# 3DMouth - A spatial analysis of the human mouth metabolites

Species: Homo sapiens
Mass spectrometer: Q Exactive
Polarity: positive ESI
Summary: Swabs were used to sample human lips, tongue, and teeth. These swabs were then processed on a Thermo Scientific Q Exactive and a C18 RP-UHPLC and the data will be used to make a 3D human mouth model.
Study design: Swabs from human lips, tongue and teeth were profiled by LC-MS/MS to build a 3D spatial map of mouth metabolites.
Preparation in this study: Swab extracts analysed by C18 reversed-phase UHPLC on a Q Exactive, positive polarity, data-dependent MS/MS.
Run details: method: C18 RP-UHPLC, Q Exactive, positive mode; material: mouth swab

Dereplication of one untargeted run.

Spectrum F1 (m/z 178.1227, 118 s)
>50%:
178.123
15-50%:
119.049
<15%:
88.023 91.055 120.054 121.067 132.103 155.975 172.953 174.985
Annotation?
Composition C11H16NO+; not identified further.
Peak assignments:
  91.055 = C7H7+ loss of C4H9NO
  119.049 = C8H7O+ loss of C3H9N
  121.067 = C8H9O+ loss of C3H7N
  178.123 = C11H16NO+ (precursor)

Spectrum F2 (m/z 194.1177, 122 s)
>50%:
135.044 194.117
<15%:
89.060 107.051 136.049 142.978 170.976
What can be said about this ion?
Composition C11H16NO2+; not identified further.
Peak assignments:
  107.051 = C7H7O+ loss of C4H9NO
  135.044 = C8H7O2+ loss of C3H9N
  194.117 = C11H16NO2+ (precursor)

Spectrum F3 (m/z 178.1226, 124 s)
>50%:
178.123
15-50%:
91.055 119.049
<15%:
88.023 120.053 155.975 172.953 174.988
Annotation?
Composition C11H16NO+; not identified further.
Peak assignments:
  91.055 = C7H7+ loss of C4H9NO
  119.049 = C8H7O+ loss of C3H9N
  178.123 = C11H16NO+ (precursor)

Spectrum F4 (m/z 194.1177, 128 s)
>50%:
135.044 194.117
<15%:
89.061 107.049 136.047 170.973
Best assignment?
Composition C11H16NO2+; not identified further.
Peak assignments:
  107.049 = C7H7O+ loss of C4H9NO
  135.044 = C8H7O2+ loss of C3H9N
  194.117 = C11H16NO2+ (precursor)

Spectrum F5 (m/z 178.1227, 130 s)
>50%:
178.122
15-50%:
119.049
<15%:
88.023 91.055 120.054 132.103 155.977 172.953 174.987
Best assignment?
Composition C11H16NO+; not identified further.
Peak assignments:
  91.055 = C7H7+ loss of C4H9NO
  119.049 = C8H7O+ loss of C3H9N
  178.122 = C11H16NO+ (precursor)

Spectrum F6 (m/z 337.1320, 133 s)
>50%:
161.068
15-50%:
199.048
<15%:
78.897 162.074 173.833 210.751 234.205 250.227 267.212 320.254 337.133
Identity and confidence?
No annotation.

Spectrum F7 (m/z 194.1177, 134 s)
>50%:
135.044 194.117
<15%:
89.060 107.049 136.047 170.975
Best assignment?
Composition C11H16NO2+; not identified further.
Peak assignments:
  107.049 = C7H7O+ loss of C4H9NO
  135.044 = C8H7O2+ loss of C3H9N
  194.117 = C11H16NO2+ (precursor)

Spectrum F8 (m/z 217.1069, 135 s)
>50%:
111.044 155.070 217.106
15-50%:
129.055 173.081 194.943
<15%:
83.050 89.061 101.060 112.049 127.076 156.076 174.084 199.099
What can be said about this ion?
Composition C10H17O5+; not identified further.
Peak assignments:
  83.050 = C5H7O+
  89.061 = C4H9O2+
  101.060 = C5H9O2+
  111.044 = C6H7O2+
  127.076 = C7H11O2+ loss of C3H6O3
  129.055 = C6H9O3+ loss of C4H8O2
  155.070 = C8H11O3+ loss of C2H6O2
  173.081 = C8H13O4+ loss of C2H4O
  217.106 = C10H17O5+ (precursor)

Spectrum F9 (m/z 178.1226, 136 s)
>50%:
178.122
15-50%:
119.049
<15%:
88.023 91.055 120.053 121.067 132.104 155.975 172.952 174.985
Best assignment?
Composition C11H16NO+; not identified further.
Peak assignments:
  91.055 = C7H7+ loss of C4H9NO
  119.049 = C8H7O+ loss of C3H9N
  121.067 = C8H9O+ loss of C3H7N
  178.122 = C11H16NO+ (precursor)

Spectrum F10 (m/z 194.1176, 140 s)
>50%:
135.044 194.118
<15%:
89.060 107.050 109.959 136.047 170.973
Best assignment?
Composition C11H16NO2+; not identified further.
Peak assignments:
  107.050 = C7H7O+ loss of C4H9NO
  135.044 = C8H7O2+ loss of C3H9N
  194.118 = C11H16NO2+ (precursor)

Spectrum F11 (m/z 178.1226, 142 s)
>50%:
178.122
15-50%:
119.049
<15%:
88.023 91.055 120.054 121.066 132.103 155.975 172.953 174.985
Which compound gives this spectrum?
Composition C11H16NO+; not identified further.
Peak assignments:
  91.055 = C7H7+ loss of C4H9NO
  119.049 = C8H7O+ loss of C3H9N
  121.066 = C8H9O+ loss of C3H7N
  178.122 = C11H16NO+ (precursor)

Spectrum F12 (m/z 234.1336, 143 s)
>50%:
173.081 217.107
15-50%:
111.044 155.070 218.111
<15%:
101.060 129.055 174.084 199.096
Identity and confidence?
Composition C10H20NO5+; not identified further.
Peak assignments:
  101.060 = C5H9O2+
  111.044 = C6H7O2+
  129.055 = C6H9O3+
  155.070 = C8H11O3+ loss of C2H9NO2
  173.081 = C8H13O4+ loss of C2H7NO
  199.096 = C10H15O4+ loss of H2O + NH3
  217.107 = C10H17O5+ loss of NH3

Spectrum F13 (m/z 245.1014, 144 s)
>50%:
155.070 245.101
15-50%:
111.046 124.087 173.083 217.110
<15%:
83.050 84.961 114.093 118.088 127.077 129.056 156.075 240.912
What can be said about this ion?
Unassigned.

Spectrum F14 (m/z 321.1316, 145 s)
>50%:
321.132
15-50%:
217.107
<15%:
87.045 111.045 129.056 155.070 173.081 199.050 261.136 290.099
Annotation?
No annotation.

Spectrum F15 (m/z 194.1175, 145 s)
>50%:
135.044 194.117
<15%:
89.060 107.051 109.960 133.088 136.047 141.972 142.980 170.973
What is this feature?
Composition C11H16NO2+; not identified further.
Peak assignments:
  107.051 = C7H7O+ loss of C4H9NO
  135.044 = C8H7O2+ loss of C3H9N
  194.117 = C11H16NO2+ (precursor)

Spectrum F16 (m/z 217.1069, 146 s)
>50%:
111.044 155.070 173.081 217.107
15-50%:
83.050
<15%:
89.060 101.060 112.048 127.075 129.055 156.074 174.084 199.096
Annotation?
Composition C10H17O5+; not identified further.
Peak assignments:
  83.050 = C5H7O+
  89.060 = C4H9O2+
  101.060 = C5H9O2+
  111.044 = C6H7O2+
  127.075 = C7H11O2+ loss of C3H6O3
  129.055 = C6H9O3+ loss of C4H8O2
  155.070 = C8H11O3+ loss of C2H6O2
  173.081 = C8H13O4+ loss of C2H4O
  199.096 = C10H15O4+ loss of H2O
  217.107 = C10H17O5+ (precursor)

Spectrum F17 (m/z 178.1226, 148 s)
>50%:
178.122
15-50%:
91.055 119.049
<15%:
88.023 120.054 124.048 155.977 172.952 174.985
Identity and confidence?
Composition C11H16NO+; not identified further.
Peak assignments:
  91.055 = C7H7+ loss of C4H9NO
  119.049 = C8H7O+ loss of C3H9N
  178.122 = C11H16NO+ (precursor)

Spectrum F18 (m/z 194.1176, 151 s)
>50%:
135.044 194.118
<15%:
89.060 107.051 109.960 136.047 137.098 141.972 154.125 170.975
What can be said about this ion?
Composition C11H16NO2+; not identified further.
Peak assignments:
  107.051 = C7H7O+ loss of C4H9NO
  135.044 = C8H7O2+ loss of C3H9N
  137.098 = C9H13O+ loss of C2H3NO
  194.118 = C11H16NO2+ (precursor)

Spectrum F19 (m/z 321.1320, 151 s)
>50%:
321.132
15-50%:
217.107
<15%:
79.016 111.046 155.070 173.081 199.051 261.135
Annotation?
Unassigned.

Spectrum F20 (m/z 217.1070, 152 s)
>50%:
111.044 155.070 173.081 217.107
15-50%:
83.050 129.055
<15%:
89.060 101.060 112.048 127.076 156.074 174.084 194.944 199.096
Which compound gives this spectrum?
Composition C10H17O5+; not identified further.
Peak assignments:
  83.050 = C5H7O+
  89.060 = C4H9O2+
  101.060 = C5H9O2+
  111.044 = C6H7O2+
  127.076 = C7H11O2+ loss of C3H6O3
  129.055 = C6H9O3+ loss of C4H8O2
  155.070 = C8H11O3+ loss of C2H6O2
  173.081 = C8H13O4+ loss of C2H4O
  199.096 = C10H15O4+ loss of H2O
  217.107 = C10H17O5+ (precursor)
